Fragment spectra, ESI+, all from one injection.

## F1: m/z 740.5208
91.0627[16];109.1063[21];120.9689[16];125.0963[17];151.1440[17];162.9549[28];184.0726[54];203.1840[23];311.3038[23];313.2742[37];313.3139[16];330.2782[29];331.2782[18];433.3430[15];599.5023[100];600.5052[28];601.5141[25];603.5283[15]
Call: Fragment formulas: 599.5023 C39H67O4+, 433.3430 C24H50O4P+, 330.2782 C22H36NO+, 313.2742 C19H37O3+, 125.0963 C8H13O+, 120.9689 C2H2O4P+. Ion formula C41H75NO8P+; adduct and structure open. Confidence 0.95. Observed at 571 s.

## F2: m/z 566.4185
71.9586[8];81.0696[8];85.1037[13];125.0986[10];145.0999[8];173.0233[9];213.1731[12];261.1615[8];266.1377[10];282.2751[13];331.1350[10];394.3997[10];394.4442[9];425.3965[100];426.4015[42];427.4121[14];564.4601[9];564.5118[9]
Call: Assigned ions: 427.4121 C27H55O3+, 425.3965 C27H53O3+, 266.1377 C14H20NO4+, 261.1615 C13H26O3P+. lysophosphatidylethanolamine; LPE 24:0; C29H60NO7P; [M+H]+. The spectrum gives chain length, not branching or attachment site. Observed at 592 s.

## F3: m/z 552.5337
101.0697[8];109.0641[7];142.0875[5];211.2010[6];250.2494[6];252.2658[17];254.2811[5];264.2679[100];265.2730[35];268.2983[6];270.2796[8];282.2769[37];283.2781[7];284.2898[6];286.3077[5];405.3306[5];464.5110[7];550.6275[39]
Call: Head-group and chain ions give ceramide: Cer 18:1;O2/17:0, C35H69NO3, [M+H]+. Double-bond positions are not determined. Observed at 627 s.

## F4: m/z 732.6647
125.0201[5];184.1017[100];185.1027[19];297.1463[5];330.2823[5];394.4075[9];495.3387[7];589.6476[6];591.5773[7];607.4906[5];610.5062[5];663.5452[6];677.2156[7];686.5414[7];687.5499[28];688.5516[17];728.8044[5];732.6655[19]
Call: Not annotated. Observed at 651 s.

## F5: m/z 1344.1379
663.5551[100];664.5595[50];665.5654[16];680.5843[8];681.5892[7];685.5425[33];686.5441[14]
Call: No confident match or formula. Observed at 651 s.

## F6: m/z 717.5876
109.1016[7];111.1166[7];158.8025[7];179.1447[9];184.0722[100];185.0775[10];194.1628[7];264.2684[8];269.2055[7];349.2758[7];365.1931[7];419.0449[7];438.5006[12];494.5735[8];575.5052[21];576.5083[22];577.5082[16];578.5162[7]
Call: Assigned ions: 576.5083 C33H71NO4P+, 438.5006 C30H64N+, 264.2684 C18H34N+, 111.1166 C8H15+. Level 3: SM 35:1;O2 | C40H81N2O6P | [M+H]+. Observed at 668 s.

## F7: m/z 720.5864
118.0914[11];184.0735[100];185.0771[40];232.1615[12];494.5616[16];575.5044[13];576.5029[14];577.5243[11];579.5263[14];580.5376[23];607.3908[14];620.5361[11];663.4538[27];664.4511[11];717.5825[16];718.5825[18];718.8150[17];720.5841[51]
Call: Level 3: PC O-32:0 | C40H82NO7P | [M+H]+. Observed at 671 s.

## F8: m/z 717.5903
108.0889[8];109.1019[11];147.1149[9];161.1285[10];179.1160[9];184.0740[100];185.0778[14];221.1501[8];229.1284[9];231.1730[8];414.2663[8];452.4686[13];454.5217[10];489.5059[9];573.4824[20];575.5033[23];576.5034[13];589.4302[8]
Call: Main product ions: 161.1285 C7H17N2O2+, 109.1019 C8H13+. Fragments are those of a sphingomyelin. Mass fits SM 35:1;O2, C40H81N2O6P, as [M+H]+. Sum composition; the individual chains are not resolved. Observed at 711 s.

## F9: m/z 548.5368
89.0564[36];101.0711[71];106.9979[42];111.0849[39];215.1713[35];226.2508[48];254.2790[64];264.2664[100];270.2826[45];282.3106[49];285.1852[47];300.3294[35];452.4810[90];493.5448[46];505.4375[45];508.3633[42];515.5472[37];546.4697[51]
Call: Lipid: Cer 18:1;O2/18:0 (C36H71NO3, [M+H-H2O]+). Double-bond positions are not determined. Observed at 714 s.

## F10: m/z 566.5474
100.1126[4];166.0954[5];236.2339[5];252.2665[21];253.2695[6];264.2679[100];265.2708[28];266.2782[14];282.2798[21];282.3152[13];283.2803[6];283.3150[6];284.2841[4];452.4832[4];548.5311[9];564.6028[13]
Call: Fragment formulas: 282.2798 C18H36NO+, 264.2679 C18H34N+. Level 3: Cer 18:1;O2/18:0 | C36H71NO3 | [M+H]+. Double-bond positions are not determined. Observed at 715 s.

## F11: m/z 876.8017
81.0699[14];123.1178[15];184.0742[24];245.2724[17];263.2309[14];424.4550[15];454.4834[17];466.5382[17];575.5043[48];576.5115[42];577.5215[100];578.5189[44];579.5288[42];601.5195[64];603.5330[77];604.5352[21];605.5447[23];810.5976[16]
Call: Lipid: TG 52:2 (C55H102O6, [M+NH4]+). Only the total of carbons and double bonds is known. Observed at 723 s.

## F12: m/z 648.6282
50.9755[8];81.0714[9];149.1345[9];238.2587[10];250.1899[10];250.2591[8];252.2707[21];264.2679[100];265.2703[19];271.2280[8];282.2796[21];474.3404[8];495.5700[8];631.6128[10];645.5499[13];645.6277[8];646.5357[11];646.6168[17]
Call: Fragment formulas: 282.2796 C18H36NO+, 271.2280 C16H31O3+, 264.2679 C18H34N+. Lipid: Cer 18:1;O2/24:1 (C42H81NO3, [M+H]+). Double-bond positions are not determined. Observed at 747 s.

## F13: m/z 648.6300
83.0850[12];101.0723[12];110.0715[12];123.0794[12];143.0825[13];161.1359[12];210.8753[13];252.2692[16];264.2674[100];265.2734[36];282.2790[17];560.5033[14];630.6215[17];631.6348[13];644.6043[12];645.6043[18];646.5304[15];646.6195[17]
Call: Lipid: Cer 18:1;O2/24:1 (C42H81NO3, [M+H]+). Double-bond positions are not determined. Observed at 786 s.

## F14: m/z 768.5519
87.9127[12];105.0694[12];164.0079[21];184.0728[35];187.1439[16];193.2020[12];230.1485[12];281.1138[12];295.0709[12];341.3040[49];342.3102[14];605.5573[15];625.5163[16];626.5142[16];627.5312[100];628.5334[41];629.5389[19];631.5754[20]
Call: Ion formula C43H79NO8P+; adduct and structure open. Likely class: Glycerophospholipids. Confidence 0.95. Observed at 797 s.

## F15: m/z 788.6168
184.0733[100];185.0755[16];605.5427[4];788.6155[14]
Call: Fragments are those of a phosphatidylcholine. Mass fits PC 36:1, C44H86NO8P, as [M+H]+. Observed at 800 s.

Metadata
Source given for the study: Pseudomonas aeruginosa group
Acquired on: maXis
Setting: pH 6
Material: sputum culture in artificial CF medium
Data set: WinCF pH Experiments
Keywords: cystic fibrosis
